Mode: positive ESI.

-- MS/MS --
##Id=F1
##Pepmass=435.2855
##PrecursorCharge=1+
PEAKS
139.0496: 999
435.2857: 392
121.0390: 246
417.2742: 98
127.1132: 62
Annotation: Ion formula C24H39N2O5+; adduct and structure open. Confidence 0.95. RT = 5.8 min.
Annotated peaks: 121.0390 C6H5N2O+; 139.0496 C6H7N2O2+; 417.2742 C24H37N2O4+ (H2O lost); 435.2857 precursor

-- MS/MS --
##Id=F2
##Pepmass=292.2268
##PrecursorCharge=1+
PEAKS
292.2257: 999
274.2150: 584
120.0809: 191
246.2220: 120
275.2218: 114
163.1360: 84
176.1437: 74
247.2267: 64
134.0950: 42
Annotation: C18H30NO2+; most likely C18H29NO2 as [M+H]+. No structure assigned. Confidence 0.99. RT = 4.7 min.
Annotated peaks: 120.0809 C8H10N+; 163.1360 C11H17N+•; 176.1437 C12H18N+; 246.2220 C17H28N+ (CH2O2 lost); 274.2150 C18H28NO+ (H2O lost); 292.2257 precursor

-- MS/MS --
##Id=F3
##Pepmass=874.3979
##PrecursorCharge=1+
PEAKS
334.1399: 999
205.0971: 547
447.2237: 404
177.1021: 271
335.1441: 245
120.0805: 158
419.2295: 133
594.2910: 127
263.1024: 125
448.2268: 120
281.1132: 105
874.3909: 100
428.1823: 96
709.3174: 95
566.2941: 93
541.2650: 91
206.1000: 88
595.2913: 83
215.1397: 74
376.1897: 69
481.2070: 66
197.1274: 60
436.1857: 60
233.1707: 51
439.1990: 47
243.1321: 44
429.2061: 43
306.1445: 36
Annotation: C44H56N7O12+; most likely C44H55N7O12 as [M+H]+. No structure assigned. Likely class: Carboxylic acids and derivatives. Confidence 0.98. RT = 4.9 min.
Candidates for C44H55N7O12 [M+H]+, with the chance of each: CCC(C)C(NC(=O)C(CCC(=O)O)NC(=O)C(Cc1ccccc1)NC(=O)CN)C(=O)NC(Cc1ccccc1)C(=O)NC(CC(=O)O)C(=O)NC(Cc1ccccc1)C(=O)O (in silico), p=0.16; none of these, p=0.84
Annotated peaks: 120.0805 C8H10N+; 177.1021 C10H13N2O+; 205.0971 C11H13N2O2+; 215.1397 C10H19N2O3+; 233.1707 C8H21N6O2+; 709.3174 C35H45N6O10+; 874.3909 precursor

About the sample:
Source given for the study: food metagenome
Instrument: maXis
Material: ground meat
Method: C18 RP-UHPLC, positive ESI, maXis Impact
Strain: conventional ground beef
Extract: ethanol-water (19:1)
Dataset: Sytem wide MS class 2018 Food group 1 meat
Keywords: meat, food, GFOP
Accession: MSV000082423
